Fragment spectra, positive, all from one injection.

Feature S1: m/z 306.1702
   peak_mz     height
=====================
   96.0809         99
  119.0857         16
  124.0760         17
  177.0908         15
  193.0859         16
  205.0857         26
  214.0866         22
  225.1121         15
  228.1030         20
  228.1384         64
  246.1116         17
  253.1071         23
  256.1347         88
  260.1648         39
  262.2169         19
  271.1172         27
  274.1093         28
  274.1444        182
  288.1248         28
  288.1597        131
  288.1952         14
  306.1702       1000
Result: Ion C17H24NO4+, likely [M+H]+ of C17H23NO4; structure open. Confidence 0.86. Eluted at 210 s.
Peak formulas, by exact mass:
306.1702 C17H24NO4+ precursor
288.1597 C17H22NO3+
274.1444 C16H20NO3+
260.1648 C16H22NO2+
228.1384 C15H18NO+
228.1030 C14H14NO2+
225.1121 C12H17O4+
205.0857 C12H13O3+
193.0859 C11H13O3+
177.0908 C11H13O2+
124.0760 C7H10NO+
119.0857 C9H11+
96.0809 C6H10N+

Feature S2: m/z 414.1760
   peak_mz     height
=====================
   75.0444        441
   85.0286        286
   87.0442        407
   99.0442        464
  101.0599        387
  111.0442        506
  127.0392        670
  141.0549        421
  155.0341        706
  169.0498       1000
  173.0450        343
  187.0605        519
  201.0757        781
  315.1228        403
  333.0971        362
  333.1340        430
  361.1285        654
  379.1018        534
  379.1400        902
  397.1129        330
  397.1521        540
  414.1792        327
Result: Ion C19H28NO9+, likely [M+NH4]+ of C19H24O9; structure open. Confidence 0.99. Eluted at 211 s.
Peak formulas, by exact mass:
414.1792 C19H28NO9+ precursor
379.1400 C19H23O8+
361.1285 C19H21O7+
333.1340 C18H21O6+
333.0971 C17H17O7+
315.1228 C18H19O5+
201.0757 C9H13O5+
187.0605 C8H11O5+
173.0450 C7H9O5+
169.0498 C8H9O4+
155.0341 C7H7O4+
141.0549 C7H9O3+
127.0392 C6H7O3+
111.0442 C6H7O2+
101.0599 C5H9O2+
99.0442 C5H7O2+
87.0442 C4H7O2+
85.0286 C4H5O2+
75.0444 C3H7O2+

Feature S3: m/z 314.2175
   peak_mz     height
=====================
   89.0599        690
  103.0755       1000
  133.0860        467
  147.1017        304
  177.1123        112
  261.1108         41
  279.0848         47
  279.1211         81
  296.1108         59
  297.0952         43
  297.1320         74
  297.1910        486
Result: Ion C13H32NO7+, likely [M+NH4]+ of C13H28O7; structure open. Confidence 1.00. Eluted at 214 s.
Peak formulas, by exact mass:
297.1910 C13H29O7+
147.1017 C7H15O3+
133.0860 C6H13O3+
103.0755 C5H11O2+
89.0599 C4H9O2+
Candidates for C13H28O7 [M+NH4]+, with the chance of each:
hexaethylene glycol monomethyl ether, COCCOCCOCCOCCOCCOCCO (0.46)
other (0.54)

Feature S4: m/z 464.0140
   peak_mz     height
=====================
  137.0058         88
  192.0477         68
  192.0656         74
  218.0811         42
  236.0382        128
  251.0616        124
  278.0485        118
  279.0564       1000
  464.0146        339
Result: No annotation. Eluted at 215 s.

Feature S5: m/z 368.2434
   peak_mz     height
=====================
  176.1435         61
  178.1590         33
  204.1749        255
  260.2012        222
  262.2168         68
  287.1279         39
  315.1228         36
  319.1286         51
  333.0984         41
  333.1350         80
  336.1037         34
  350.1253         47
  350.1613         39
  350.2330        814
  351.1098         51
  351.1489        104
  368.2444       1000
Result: Ion C20H34NO5+, likely [M+H]+ of C20H33NO5; structure open. Confidence 0.90. Eluted at 217 s.
Peak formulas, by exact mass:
368.2444 C20H34NO5+ precursor
350.2330 C20H32NO4+
262.2168 C17H28NO+
260.2012 C17H26NO+
204.1749 C14H22N+
178.1590 C12H20N+
176.1435 C12H18N+

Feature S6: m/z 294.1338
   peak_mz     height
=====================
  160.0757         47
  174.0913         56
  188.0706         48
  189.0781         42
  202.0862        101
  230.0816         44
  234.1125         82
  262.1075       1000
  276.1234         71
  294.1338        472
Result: Ion C15H20NO5+, likely [M+H]+ of C15H19NO5; structure open. Confidence 0.91. Eluted at 220 s.
Peak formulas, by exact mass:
294.1338 C15H20NO5+ precursor
276.1234 C15H18NO4+
262.1075 C14H16NO4+
234.1125 C13H16NO3+
230.0816 C13H12NO3+
202.0862 C12H12NO2+
188.0706 C11H10NO2+
174.0913 C11H12NO+
160.0757 C10H10NO+

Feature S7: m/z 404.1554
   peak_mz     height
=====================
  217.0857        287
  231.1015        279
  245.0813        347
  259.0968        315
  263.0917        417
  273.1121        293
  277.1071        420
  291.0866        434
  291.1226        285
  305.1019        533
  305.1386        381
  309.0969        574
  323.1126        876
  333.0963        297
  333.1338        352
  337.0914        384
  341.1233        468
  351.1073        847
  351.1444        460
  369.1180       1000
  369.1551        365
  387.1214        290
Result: Ion C17H26NO10+, likely [M+NH4]+ of C17H22O10; structure open. Confidence 0.94. Eluted at 224 s.
Peak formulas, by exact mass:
369.1180 C17H21O9+
351.1073 C17H19O8+
341.1233 C16H21O8+
337.0914 C16H17O8+
333.0963 C17H17O7+
323.1126 C16H19O7+
309.0969 C15H17O7+
305.1019 C16H17O6+
291.1226 C16H19O5+
291.0866 C15H15O6+
277.1071 C15H17O5+
273.1121 C16H17O4+
263.0917 C14H15O5+
259.0968 C15H15O4+
245.0813 C14H13O4+
231.1015 C14H15O3+
217.0857 C13H13O3+

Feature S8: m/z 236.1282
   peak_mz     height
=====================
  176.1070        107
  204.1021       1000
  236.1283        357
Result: Ion C13H18NO3+, likely [M+H]+ of C13H17NO3; structure open. Confidence 0.88. Eluted at 226 s.
Peak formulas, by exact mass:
236.1283 C13H18NO3+ precursor
204.1021 C12H14NO2+
176.1070 C11H14NO+

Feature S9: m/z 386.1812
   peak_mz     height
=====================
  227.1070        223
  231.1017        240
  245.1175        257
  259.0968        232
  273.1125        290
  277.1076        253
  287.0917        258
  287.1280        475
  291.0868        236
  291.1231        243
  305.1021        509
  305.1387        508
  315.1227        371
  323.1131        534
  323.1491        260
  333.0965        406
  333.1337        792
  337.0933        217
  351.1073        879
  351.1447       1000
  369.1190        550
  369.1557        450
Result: Ion C18H28NO8+, likely [M+NH4]+ of C18H24O8; structure open. Confidence 0.98. Eluted at 227 s.
Peak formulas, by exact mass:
369.1557 C18H25O8+
351.1447 C18H23O7+
333.1337 C18H21O6+
323.1491 C17H23O6+
323.1131 C16H19O7+
315.1227 C18H19O5+
305.1387 C17H21O5+
305.1021 C16H17O6+
291.1231 C16H19O5+
291.0868 C15H15O6+
287.1280 C17H19O4+
287.0917 C16H15O5+
277.1076 C15H17O5+
273.1125 C16H17O4+
259.0968 C15H15O4+
245.1175 C15H17O3+
227.1070 C15H15O2+

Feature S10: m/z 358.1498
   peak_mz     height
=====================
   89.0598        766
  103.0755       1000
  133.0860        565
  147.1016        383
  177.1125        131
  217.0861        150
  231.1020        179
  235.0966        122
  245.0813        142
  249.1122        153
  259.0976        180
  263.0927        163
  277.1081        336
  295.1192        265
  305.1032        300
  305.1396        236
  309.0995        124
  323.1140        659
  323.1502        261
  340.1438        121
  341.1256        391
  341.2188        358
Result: Ion C16H24NO8+, likely [M+NH4]+ of C16H20O8; structure open. Confidence 0.99. Eluted at 228 s.
Peak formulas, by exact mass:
305.1032 C16H17O6+
277.1081 C15H17O5+
259.0976 C15H15O4+
249.1122 C14H17O4+
245.0813 C14H13O4+
235.0966 C13H15O4+
231.1020 C14H15O3+
217.0861 C13H13O3+
177.1125 C8H17O4+
147.1016 C7H15O3+
133.0860 C6H13O3+
103.0755 C5H11O2+
89.0598 C4H9O2+

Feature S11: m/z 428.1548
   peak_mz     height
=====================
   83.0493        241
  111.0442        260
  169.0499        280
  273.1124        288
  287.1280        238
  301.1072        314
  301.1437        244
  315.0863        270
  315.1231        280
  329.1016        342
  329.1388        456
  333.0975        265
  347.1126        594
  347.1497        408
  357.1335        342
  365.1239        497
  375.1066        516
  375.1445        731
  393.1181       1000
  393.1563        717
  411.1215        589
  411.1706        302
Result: Ion C19H26NO10+, likely [M+NH4]+ of C19H22O10; structure open. Confidence 0.97. Eluted at 229 s.
Peak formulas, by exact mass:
393.1181 C19H21O9+
365.1239 C18H21O8+
347.1126 C18H19O7+
333.0975 C17H17O7+
329.1016 C18H17O6+
315.1231 C18H19O5+
315.0863 C17H15O6+
301.1437 C18H21O4+
301.1072 C17H17O5+
287.1280 C17H19O4+
273.1124 C16H17O4+
169.0499 C8H9O4+
111.0442 C6H7O2+
83.0493 C5H7O+

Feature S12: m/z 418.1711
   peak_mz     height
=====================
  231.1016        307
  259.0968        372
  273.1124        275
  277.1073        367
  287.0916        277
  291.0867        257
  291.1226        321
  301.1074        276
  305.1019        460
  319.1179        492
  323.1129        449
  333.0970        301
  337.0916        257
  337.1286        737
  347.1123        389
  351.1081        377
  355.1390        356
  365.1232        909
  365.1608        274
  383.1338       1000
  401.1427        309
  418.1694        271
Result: Ion C18H28NO10+, likely [M+NH4]+ of C18H24O10; structure open. Confidence 0.95. Eluted at 229 s.
Peak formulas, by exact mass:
418.1694 C18H28NO10+ precursor
383.1338 C18H23O9+
365.1232 C18H21O8+
355.1390 C17H23O8+
351.1081 C17H19O8+
347.1123 C18H19O7+
337.1286 C17H21O7+
337.0916 C16H17O8+
333.0970 C17H17O7+
323.1129 C16H19O7+
319.1179 C17H19O6+
305.1019 C16H17O6+
301.1074 C17H17O5+
291.1226 C16H19O5+
291.0867 C15H15O6+
287.0916 C16H15O5+
277.1073 C15H17O5+
273.1124 C16H17O4+
259.0968 C15H15O4+

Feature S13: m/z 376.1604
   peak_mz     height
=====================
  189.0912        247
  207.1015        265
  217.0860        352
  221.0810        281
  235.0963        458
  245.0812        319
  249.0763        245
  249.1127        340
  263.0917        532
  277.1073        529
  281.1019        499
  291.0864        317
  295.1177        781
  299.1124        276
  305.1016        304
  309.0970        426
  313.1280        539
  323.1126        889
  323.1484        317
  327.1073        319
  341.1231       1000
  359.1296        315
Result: The ion is C16H26NO9+. Confidence 1.00. Eluted at 230 s.
Peak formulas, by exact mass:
341.1231 C16H21O8+
327.1073 C15H19O8+
323.1126 C16H19O7+
313.1280 C15H21O7+
309.0970 C15H17O7+
305.1016 C16H17O6+
299.1124 C14H19O7+
295.1177 C15H19O6+
291.0864 C15H15O6+
281.1019 C14H17O6+
277.1073 C15H17O5+
263.0917 C14H15O5+
249.1127 C14H17O4+
249.0763 C13H13O5+
245.0812 C14H13O4+
235.0963 C13H15O4+
217.0860 C13H13O3+
207.1015 C12H15O3+
189.0912 C12H13O2+

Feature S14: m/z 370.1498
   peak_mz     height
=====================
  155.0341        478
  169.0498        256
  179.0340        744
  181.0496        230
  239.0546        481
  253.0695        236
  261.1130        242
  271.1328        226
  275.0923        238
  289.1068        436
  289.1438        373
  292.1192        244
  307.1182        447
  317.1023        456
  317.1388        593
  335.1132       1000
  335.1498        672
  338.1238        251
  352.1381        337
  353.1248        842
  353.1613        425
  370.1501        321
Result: The ion is C17H24NO8+. Confidence 0.99. Eluted at 231 s.
Peak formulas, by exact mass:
370.1501 C17H24NO8+ precursor
338.1238 C16H20NO7+
335.1132 C17H19O7+
317.1023 C17H17O6+
307.1182 C16H19O6+
292.1192 C15H18NO5+
289.1068 C16H17O5+
275.0923 C15H15O5+
261.1130 C15H17O4+
239.0546 C11H11O6+
181.0496 C9H9O4+
179.0340 C9H7O4+
169.0498 C8H9O4+
155.0341 C7H7O4+

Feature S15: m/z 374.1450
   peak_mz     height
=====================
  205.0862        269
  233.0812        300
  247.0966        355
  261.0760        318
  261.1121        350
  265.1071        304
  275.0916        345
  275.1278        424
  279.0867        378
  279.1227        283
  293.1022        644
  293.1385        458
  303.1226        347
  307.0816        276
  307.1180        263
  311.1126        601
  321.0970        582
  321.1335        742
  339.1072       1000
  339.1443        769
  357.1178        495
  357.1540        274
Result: Ion C16H24NO9+, likely [M+NH4]+ of C16H20O9; structure open. Confidence 1.00. Eluted at 231 s.
Peak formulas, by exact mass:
357.1178 C16H21O9+
339.1072 C16H19O8+
321.0970 C16H17O7+
311.1126 C15H19O7+
307.0816 C15H15O7+
293.1022 C15H17O6+
279.1227 C15H19O5+
279.0867 C14H15O6+
275.0916 C15H15O5+
265.1071 C14H17O5+
261.1121 C15H17O4+
261.0760 C14H13O5+
247.0966 C14H15O4+
233.0812 C13H13O4+
205.0862 C12H13O3+

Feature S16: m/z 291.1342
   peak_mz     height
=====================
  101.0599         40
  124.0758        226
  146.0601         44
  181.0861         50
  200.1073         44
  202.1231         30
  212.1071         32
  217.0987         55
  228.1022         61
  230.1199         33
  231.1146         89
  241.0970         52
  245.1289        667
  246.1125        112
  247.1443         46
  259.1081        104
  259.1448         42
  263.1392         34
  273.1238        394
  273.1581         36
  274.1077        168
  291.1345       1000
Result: The ion is C15H19N2O4+. Confidence 1.00. Eluted at 232 s.
Peak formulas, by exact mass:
291.1345 C15H19N2O4+ precursor
274.1077 C15H16NO4+
273.1238 C15H17N2O3+
263.1392 C14H19N2O3+
259.1081 C14H15N2O3+
247.1443 C14H19N2O2+
246.1125 C14H16NO3+
245.1289 C14H17N2O2+
241.0970 C14H13N2O2+
228.1022 C14H14NO2+
212.1071 C14H14NO+
202.1231 C13H16NO+
200.1073 C13H14NO+
181.0861 C10H13O3+
146.0601 C9H8NO+
124.0758 C7H10NO+
101.0599 C5H9O2+

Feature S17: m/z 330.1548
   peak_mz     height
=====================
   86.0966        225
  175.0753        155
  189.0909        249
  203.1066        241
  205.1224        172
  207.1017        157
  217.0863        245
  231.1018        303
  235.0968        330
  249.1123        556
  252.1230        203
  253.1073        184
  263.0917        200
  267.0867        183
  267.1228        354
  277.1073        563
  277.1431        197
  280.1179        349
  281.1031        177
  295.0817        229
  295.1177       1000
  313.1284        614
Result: The ion is C15H24NO7+. Confidence 1.00. Eluted at 233 s.
Peak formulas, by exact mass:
313.1284 C15H21O7+
295.1177 C15H19O6+
281.1031 C14H17O6+
280.1179 C14H18NO5+
277.1073 C15H17O5+
267.1228 C14H19O5+
267.0867 C13H15O6+
263.0917 C14H15O5+
253.1073 C13H17O5+
252.1230 C13H18NO4+
249.1123 C14H17O4+
235.0968 C13H15O4+
231.1018 C14H15O3+
217.0863 C13H13O3+
207.1017 C12H15O3+
205.1224 C13H17O2+
203.1066 C13H15O2+
189.0909 C12H13O2+
175.0753 C11H11O2+

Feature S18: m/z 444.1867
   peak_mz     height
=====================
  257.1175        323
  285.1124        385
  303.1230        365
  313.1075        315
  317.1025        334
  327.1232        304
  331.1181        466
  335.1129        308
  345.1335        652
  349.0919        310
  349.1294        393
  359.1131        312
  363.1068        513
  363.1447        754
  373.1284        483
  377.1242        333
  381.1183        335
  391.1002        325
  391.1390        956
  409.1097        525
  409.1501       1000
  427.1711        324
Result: Ion C20H30NO10+, likely [M+NH4]+ of C20H26O10; structure open. Confidence 0.92. Eluted at 234 s.
Peak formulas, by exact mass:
409.1501 C20H25O9+
391.1390 C20H23O8+
381.1183 C18H21O9+
377.1242 C19H21O8+
373.1284 C20H21O7+
363.1447 C19H23O7+
363.1068 C18H19O8+
359.1131 C19H19O7+
349.1294 C18H21O7+
349.0919 C17H17O8+
345.1335 C19H21O6+
335.1129 C17H19O7+
331.1181 C18H19O6+
327.1232 C19H19O5+
317.1025 C17H17O6+
313.1075 C18H17O5+
303.1230 C17H19O5+
285.1124 C17H17O4+

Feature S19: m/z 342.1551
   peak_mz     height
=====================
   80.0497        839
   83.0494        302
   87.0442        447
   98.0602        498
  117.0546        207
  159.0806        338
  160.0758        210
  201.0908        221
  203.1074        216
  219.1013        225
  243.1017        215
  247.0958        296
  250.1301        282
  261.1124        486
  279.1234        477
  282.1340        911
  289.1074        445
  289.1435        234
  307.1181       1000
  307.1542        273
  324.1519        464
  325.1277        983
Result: The ion is C16H24NO7+. Confidence 1.00. Eluted at 235 s.
Peak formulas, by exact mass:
325.1277 C16H21O7+
307.1181 C16H19O6+
289.1074 C16H17O5+
282.1340 C14H20NO5+
279.1234 C15H19O5+
261.1124 C15H17O4+
247.0958 C14H15O4+
243.1017 C15H15O3+
219.1013 C13H15O3+
203.1074 C13H15O2+
201.0908 C13H13O2+
160.0758 C10H10NO+
159.0806 C11H11O+
117.0546 C5H9O3+
98.0602 C5H8NO+
87.0442 C4H7O2+
83.0494 C5H7O+
80.0497 C5H6N+

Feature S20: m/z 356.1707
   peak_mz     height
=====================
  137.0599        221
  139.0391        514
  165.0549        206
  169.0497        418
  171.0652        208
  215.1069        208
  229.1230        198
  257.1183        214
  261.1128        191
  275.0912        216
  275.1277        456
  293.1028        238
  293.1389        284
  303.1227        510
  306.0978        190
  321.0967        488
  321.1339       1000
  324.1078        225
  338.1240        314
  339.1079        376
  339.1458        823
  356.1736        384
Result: Ion C17H26NO7+, likely [M+NH4]+ of C17H22O7; structure open. Confidence 0.95. Eluted at 236 s.
Peak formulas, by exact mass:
356.1736 C17H26NO7+ precursor
321.1339 C17H21O6+
303.1227 C17H19O5+
293.1389 C16H21O5+
293.1028 C15H17O6+
275.1277 C16H19O4+
275.0912 C15H15O5+
261.1128 C15H17O4+
257.1183 C16H17O3+
229.1230 C15H17O2+
215.1069 C14H15O2+
171.0652 C8H11O4+
169.0497 C8H9O4+
165.0549 C9H9O3+
139.0391 C7H7O3+
137.0599 C8H9O2+

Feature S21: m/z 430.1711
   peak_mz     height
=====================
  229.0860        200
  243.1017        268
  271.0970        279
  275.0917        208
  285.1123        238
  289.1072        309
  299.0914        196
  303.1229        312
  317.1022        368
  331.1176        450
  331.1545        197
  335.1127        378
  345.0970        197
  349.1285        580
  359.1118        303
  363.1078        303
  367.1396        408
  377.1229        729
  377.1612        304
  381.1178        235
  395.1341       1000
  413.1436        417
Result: Ion C19H28NO10+, likely [M+NH4]+ of C19H24O10; structure open. Confidence 0.95. Eluted at 236 s.
Peak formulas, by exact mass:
413.1436 C19H25O10+
395.1341 C19H23O9+
381.1178 C18H21O9+
377.1229 C19H21O8+
367.1396 C18H23O8+
363.1078 C18H19O8+
349.1285 C18H21O7+
345.0970 C18H17O7+
335.1127 C17H19O7+
331.1176 C18H19O6+
317.1022 C17H17O6+
303.1229 C17H19O5+
299.0914 C17H15O5+
289.1072 C16H17O5+
285.1123 C17H17O4+
271.0970 C16H15O4+
229.0860 C14H13O3+

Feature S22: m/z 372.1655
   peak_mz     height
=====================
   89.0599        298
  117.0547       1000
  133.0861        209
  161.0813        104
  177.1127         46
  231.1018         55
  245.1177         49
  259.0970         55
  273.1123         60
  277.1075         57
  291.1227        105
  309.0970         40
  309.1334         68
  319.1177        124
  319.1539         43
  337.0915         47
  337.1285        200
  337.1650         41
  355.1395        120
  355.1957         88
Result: Ion C17H26NO8+, likely [M+NH4]+ of C17H22O8; structure open. Confidence 0.90. Eluted at 237 s.
Peak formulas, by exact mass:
355.1395 C17H23O8+
337.1285 C17H21O7+
319.1177 C17H19O6+
309.1334 C16H21O6+
309.0970 C15H17O7+
291.1227 C16H19O5+
277.1075 C15H17O5+
273.1123 C16H17O4+
259.0970 C15H15O4+
245.1177 C15H17O3+
231.1018 C14H15O3+
177.1127 C8H17O4+
161.0813 C7H13O4+
133.0861 C6H13O3+
117.0547 C5H9O3+
89.0599 C4H9O2+

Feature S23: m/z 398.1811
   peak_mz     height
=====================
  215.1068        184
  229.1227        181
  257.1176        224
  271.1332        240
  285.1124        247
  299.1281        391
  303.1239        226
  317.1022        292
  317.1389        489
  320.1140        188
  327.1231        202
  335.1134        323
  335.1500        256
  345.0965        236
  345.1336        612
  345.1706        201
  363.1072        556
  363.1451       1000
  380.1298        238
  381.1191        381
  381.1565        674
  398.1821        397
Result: Ion C19H28NO8+, likely [M+NH4]+ of C19H24O8; structure open. Confidence 0.97. Eluted at 238 s.
Peak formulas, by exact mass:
398.1821 C19H28NO8+ precursor
363.1451 C19H23O7+
345.1336 C19H21O6+
335.1500 C18H23O6+
335.1134 C17H19O7+
327.1231 C19H19O5+
320.1140 C16H18NO6+
317.1389 C18H21O5+
317.1022 C17H17O6+
303.1239 C17H19O5+
299.1281 C18H19O4+
285.1124 C17H17O4+
271.1332 C17H19O3+
257.1176 C16H17O3+
229.1227 C15H17O2+
215.1068 C14H15O2+

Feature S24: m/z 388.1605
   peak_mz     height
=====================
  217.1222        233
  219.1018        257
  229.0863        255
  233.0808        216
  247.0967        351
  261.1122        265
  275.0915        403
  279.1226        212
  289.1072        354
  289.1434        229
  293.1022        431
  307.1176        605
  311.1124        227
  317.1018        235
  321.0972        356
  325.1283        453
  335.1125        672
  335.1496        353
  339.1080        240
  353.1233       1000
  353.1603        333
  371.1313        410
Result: Ion C17H26NO9+, likely [M+NH4]+ of C17H22O9; structure open. Confidence 0.97. Eluted at 239 s.
Peak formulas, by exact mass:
353.1233 C17H21O8+
339.1080 C16H19O8+
335.1125 C17H19O7+
325.1283 C16H21O7+
321.0972 C16H17O7+
317.1018 C17H17O6+
311.1124 C15H19O7+
307.1176 C16H19O6+
293.1022 C15H17O6+
289.1072 C16H17O5+
279.1226 C15H19O5+
275.0915 C15H15O5+
261.1122 C15H17O4+
247.0967 C14H15O4+
229.0863 C14H13O3+
219.1018 C13H15O3+
217.1222 C14H17O2+

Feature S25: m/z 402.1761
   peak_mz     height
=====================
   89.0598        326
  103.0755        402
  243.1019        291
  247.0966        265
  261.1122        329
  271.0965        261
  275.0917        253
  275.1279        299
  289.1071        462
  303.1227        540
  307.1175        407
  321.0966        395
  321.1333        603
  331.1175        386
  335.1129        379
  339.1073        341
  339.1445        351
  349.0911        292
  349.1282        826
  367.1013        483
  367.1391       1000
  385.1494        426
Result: Ion C18H28NO9+, likely [M+NH4]+ of C18H24O9; structure open. Confidence 0.97. Eluted at 239 s.
Peak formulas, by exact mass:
385.1494 C18H25O9+
367.1391 C18H23O8+
349.1282 C18H21O7+
339.1445 C17H23O7+
339.1073 C16H19O8+
335.1129 C17H19O7+
331.1175 C18H19O6+
321.1333 C17H21O6+
321.0966 C16H17O7+
307.1175 C16H19O6+
303.1227 C17H19O5+
289.1071 C16H17O5+
275.1279 C16H19O4+
275.0917 C15H15O5+
271.0965 C16H15O4+
261.1122 C15H17O4+
243.1019 C15H15O3+
103.0755 C5H11O2+
89.0598 C4H9O2+

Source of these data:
Source given for the study: Ocean Environmental Samples
Acquired on: Q Exactive
Method: Q Exactive LC-MS
Dataset: 220420 PlumesBlooms EnvMetabOrbi
